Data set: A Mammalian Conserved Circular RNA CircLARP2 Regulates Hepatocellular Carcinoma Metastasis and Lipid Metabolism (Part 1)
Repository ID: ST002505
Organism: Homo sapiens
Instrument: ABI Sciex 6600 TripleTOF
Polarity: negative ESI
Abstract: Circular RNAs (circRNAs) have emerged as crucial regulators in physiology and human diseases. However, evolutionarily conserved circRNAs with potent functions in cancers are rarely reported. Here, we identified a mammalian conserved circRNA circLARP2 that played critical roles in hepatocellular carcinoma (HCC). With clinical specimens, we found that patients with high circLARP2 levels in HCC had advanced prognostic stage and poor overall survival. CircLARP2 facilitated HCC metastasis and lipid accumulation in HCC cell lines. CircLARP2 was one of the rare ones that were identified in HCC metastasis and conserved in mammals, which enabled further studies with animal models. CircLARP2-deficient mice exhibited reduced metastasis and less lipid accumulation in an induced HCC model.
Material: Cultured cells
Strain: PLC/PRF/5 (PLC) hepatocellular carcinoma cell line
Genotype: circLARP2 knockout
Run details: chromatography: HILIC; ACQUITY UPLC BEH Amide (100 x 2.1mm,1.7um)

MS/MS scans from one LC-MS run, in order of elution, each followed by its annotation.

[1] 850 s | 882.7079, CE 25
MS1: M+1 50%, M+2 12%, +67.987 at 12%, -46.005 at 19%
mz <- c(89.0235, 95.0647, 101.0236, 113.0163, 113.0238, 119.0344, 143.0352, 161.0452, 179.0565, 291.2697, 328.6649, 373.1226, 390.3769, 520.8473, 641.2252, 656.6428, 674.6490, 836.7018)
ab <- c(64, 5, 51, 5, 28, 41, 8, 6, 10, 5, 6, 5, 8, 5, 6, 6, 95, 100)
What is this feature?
Composition C51H96NO10-; not identified further.
Assigned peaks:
- 113.0238 C5H5O3-
- 119.0344 C4H7O4-
- 143.0352 C6H7O4-
- 161.0452 C6H9O5-
- 179.0565 C6H11O6-
- 291.2697 C20H35O-
- 674.6490 C44H84NO3-
- 836.7018 C50H94NO8-

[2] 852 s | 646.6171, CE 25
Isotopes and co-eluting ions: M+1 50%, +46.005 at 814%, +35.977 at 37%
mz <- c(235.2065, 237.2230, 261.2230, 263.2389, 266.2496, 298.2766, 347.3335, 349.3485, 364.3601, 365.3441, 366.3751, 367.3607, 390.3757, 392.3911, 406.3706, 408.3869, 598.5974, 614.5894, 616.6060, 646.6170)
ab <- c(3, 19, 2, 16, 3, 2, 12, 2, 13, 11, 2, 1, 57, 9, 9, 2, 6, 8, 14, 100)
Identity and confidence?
Composition C42H80NO3-; not identified further.
Assigned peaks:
- 237.2230 C16H29O-
- 263.2389 C18H31O-
- 266.2496 C17H32NO-
- 347.3335 C24H43O-
- 364.3601 C24H46NO-
- 365.3441 C24H45O2-
- 390.3757 C26H48NO-
- 392.3911 C26H50NO-
- 406.3706 C26H48NO2-
- 614.5894 C41H76NO2-
- 616.6060 C41H78NO2-
- 646.6170 C42H80NO3- (precursor)

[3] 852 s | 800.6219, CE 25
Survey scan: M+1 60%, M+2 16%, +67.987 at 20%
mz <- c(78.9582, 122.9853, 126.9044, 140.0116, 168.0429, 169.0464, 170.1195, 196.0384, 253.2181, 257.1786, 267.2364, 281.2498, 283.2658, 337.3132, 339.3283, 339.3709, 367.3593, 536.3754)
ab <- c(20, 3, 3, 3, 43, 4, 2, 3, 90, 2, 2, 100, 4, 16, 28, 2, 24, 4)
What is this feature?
PE 40:1, C45H88NO8P, [M-H]-; phosphatidylethanolamine by its class-specific fragments.
Assigned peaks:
- 168.0429 C4H11NO4P-
- 253.2181 C16H29O2-
- 281.2498 C18H33O2-
- 283.2658 C18H35O2-
- 337.3132 C22H41O2-
- 339.3283 C22H43O2-
- 367.3593 C24H47O2-

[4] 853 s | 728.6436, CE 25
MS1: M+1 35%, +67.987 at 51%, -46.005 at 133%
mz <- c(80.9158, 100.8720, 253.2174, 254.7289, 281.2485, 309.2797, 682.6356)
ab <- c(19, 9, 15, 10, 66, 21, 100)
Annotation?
Composition C43H86NO7-; not identified further.
Assigned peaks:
- 253.2174 C16H29O2-
- 281.2485 C18H33O2-
- 682.6356 C42H84NO5-

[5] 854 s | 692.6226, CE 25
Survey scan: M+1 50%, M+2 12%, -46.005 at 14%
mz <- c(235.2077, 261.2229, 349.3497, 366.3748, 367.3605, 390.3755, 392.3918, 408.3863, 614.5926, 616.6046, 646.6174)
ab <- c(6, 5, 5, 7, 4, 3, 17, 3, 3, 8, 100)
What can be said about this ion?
Composition C43H82NO5-; not identified further.
Assigned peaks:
- 235.2077 C16H27O-
- 261.2229 C18H29O-
- 349.3497 C24H45O-
- 366.3748 C24H48NO-
- 392.3918 C26H50NO-
- 616.6046 C41H78NO2-
- 646.6174 C42H80NO3-

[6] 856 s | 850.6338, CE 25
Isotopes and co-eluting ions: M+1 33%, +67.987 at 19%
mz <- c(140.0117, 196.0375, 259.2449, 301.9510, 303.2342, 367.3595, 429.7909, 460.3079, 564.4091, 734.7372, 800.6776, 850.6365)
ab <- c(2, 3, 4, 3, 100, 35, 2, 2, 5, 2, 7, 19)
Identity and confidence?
PE 20:4_24:0, C49H90NO8P, [M-H]-; phosphatidylethanolamine by its class-specific fragments.
Assigned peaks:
- 259.2449 C19H31-
- 303.2342 C20H31O2-
- 367.3595 C24H47O2-
- 850.6365 C49H89NO8P- (precursor)

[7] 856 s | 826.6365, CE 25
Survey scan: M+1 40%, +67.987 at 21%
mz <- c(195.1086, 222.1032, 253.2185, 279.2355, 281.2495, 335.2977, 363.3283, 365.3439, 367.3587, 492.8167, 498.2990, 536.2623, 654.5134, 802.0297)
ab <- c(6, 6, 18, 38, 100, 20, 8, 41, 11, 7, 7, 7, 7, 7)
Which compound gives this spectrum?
Composition C47H89NO8P-; not identified further.
Assigned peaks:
- 253.2185 C16H29O2-
- 281.2495 C18H33O2-
- 363.3283 C24H43O2-
- 365.3439 C24H45O2-
- 367.3587 C24H47O2-

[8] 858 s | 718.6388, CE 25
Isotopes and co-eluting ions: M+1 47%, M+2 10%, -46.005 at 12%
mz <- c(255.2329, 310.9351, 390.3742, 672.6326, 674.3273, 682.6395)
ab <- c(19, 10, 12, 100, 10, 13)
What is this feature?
Composition C45H84NO5-; not identified further.
Assigned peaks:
- 255.2329 C16H31O2-
- 390.3742 C26H48NO-
- 672.6326 C44H82NO3-

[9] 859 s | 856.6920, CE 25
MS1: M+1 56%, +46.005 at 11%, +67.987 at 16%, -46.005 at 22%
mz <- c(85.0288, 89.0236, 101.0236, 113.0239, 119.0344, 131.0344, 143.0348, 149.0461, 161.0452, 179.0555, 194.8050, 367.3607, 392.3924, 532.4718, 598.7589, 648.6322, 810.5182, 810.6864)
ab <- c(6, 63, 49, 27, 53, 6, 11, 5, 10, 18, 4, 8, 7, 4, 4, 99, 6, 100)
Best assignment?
Composition C49H94NO10-; not identified further.
Assigned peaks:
- 85.0288 C4H5O2-
- 113.0239 C5H5O3-
- 119.0344 C4H7O4-
- 131.0344 C5H7O4-
- 143.0348 C6H7O4-
- 149.0461 C5H9O5-
- 161.0452 C6H9O5-
- 648.6322 C42H82NO3-
- 810.6864 C48H92NO8-

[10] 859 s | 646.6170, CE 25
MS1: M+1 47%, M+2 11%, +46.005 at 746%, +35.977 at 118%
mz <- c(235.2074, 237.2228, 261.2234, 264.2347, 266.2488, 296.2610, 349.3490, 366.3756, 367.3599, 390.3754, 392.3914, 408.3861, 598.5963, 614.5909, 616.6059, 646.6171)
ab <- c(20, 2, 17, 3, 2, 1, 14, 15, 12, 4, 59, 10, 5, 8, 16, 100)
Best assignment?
Composition C42H80NO3-; not identified further.
Assigned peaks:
- 235.2074 C16H27O-
- 261.2234 C18H29O-
- 264.2347 C17H30NO-
- 349.3490 C24H45O-
- 366.3756 C24H48NO-
- 367.3599 C24H47O2-
- 390.3754 C26H48NO-
- 392.3914 C26H50NO-
- 408.3861 C26H50NO2-
- 598.5963 C41H76NO-
- 614.5909 C41H76NO2-
- 616.6059 C41H78NO2-
- 646.6171 C42H80NO3- (precursor)

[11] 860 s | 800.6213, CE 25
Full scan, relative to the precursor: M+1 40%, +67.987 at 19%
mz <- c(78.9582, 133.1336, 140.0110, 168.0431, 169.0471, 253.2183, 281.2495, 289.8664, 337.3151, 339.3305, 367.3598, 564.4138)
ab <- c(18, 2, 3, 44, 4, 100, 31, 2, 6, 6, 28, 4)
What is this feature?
Head-group and chain ions give phosphatidylethanolamine: PE 16:1_24:0, C45H88NO8P, [M-H]-. Chain lengths come from the fragments; sn-positions and double-bond positions are open.
Assigned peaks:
- 168.0431 C4H11NO4P-
- 253.2183 C16H29O2-
- 281.2495 C18H33O2-
- 367.3598 C24H47O2-

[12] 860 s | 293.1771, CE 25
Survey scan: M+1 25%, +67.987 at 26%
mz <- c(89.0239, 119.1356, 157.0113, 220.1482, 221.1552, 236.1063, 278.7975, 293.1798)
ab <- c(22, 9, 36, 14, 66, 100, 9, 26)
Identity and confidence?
C17H25O4-; most likely C17H26O4 as [M-H]-. No structure assigned.
Assigned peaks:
- 89.0239 C3H5O3-
- 220.1482 C14H20O2-•
- 221.1552 C14H21O2-
- 236.1063 C13H16O4-•
- 293.1798 C17H25O4- (precursor)

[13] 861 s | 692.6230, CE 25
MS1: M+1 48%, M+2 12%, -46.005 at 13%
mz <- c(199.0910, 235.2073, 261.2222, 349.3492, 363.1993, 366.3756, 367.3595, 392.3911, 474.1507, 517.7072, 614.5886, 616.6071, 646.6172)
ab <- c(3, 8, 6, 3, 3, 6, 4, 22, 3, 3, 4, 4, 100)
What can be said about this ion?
Composition C43H82NO5-; not identified further.
Assigned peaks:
- 235.2073 C16H27O-
- 366.3756 C24H48NO-
- 367.3595 C24H47O2-
- 392.3911 C26H50NO-
- 614.5886 C41H76NO2-
- 616.6071 C41H78NO2-
- 646.6172 C42H80NO3-

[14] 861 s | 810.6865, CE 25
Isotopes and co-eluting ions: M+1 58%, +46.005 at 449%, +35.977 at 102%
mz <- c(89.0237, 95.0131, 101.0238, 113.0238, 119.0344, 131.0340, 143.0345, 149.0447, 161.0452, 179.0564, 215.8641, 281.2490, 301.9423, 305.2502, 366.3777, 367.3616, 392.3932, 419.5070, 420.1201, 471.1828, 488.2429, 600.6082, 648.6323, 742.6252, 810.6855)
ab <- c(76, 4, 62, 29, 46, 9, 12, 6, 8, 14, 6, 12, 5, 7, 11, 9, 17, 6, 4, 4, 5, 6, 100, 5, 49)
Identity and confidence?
Lipid HexCer 42:1;O2 (C48H93NO8, [M-H]-); chains and positions are not fixed.
Assigned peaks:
- 101.0238 C4H5O3-
- 119.0344 C4H7O4-
- 143.0345 C6H7O4-
- 161.0452 C6H9O5-
- 179.0564 C6H11O6-
- 281.2490 C18H33O2-
- 305.2502 C20H33O2-
- 648.6323 C42H82NO3-
- 810.6855 C48H92NO8- (precursor)

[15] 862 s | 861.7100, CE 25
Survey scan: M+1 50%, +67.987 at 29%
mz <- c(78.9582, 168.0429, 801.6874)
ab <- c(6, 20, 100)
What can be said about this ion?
Lipid SM 42:0;O2 (C47H97N2O6P, [M+HCOO]-); chains and positions are not fixed.
Assigned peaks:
- 168.0429 C4H11NO4P-
- 801.6874 C46H94N2O6P-

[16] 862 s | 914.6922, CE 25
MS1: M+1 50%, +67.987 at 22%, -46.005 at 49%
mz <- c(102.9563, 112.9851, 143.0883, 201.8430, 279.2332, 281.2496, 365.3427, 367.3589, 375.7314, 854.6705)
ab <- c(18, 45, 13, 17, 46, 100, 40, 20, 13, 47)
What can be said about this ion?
Fragments are those of a phosphatidylcholine. Mass fits PC 42:2, C50H96NO8P, as [M+HCOO]-. Only the total of carbons and double bonds is known.
Assigned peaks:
- 279.2332 C18H31O2-
- 281.2496 C18H33O2-
- 365.3427 C24H45O2-
- 367.3589 C24H47O2-

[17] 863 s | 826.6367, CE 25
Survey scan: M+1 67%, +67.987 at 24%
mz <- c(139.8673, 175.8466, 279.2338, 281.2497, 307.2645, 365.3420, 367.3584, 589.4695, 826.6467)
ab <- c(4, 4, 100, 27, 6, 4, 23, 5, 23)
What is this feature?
Composition C47H89NO8P-; not identified further.
Assigned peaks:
- 279.2338 C18H31O2-
- 281.2497 C18H33O2-
- 307.2645 C20H35O2-
- 367.3584 C24H47O2-

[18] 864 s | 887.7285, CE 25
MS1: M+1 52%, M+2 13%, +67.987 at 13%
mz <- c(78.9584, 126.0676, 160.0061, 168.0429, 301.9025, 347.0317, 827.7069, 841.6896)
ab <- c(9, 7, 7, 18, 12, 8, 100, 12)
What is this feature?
Level 3: SM 44:1;O2 | C49H99N2O6P | [M+HCOO]-. Only the total of carbons and double bonds is known.
Assigned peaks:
- 78.9584 O3P-
- 168.0429 C4H11NO4P-

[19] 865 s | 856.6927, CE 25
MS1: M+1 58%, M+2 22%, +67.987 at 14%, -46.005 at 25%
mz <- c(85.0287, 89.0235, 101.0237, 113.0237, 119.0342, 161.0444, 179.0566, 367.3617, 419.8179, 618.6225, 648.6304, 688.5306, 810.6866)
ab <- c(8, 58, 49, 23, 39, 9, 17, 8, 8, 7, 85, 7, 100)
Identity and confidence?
Composition C49H94NO10-; not identified further.
Assigned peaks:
- 179.0566 C6H11O6-
- 618.6225 C41H80NO2-
- 648.6304 C42H82NO3-
- 810.6866 C48H92NO8-

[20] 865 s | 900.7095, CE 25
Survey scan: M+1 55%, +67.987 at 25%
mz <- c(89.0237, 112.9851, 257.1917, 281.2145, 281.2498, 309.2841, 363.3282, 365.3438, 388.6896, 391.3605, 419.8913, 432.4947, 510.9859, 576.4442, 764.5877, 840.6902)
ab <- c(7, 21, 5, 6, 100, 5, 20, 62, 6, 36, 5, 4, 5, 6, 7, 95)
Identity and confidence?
Lipid PC O-42:2 (C50H98NO7P, [M+HCOO]-); chains and positions are not fixed.
Assigned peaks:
- 257.1917 C18H25O-
- 281.2498 C18H33O2-
- 363.3282 C24H43O2-
- 365.3438 C24H45O2-
- 391.3605 C26H47O2-
- 840.6902 C49H95NO7P-

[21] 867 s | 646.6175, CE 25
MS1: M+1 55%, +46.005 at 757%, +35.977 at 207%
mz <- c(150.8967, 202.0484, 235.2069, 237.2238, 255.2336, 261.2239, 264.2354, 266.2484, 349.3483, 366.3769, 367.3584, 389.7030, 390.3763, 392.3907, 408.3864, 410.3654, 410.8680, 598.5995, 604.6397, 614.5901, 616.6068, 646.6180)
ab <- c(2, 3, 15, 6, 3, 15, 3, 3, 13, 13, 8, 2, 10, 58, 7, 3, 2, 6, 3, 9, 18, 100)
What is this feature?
Composition C42H80NO3-; not identified further.
Assigned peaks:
- 235.2069 C16H27O-
- 237.2238 C16H29O-
- 255.2336 C16H31O2-
- 261.2239 C18H29O-
- 349.3483 C24H45O-
- 367.3584 C24H47O2-
- 390.3763 C26H48NO-
- 392.3907 C26H50NO-
- 408.3864 C26H50NO2-
- 410.3654 C25H48NO3-
- 614.5901 C41H76NO2-
- 616.6068 C41H78NO2-
- 646.6180 C42H80NO3- (precursor)

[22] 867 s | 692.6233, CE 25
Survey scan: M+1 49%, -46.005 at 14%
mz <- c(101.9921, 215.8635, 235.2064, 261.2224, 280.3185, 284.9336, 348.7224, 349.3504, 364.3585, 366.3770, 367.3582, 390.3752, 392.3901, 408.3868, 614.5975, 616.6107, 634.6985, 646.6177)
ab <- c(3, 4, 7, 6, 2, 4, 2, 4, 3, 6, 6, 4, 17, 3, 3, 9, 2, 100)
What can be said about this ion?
Composition C43H82NO5-; not identified further.
Assigned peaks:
- 261.2224 C18H29O-
- 367.3582 C24H47O2-
- 390.3752 C26H48NO-
- 392.3901 C26H50NO-
- 646.6177 C42H80NO3-
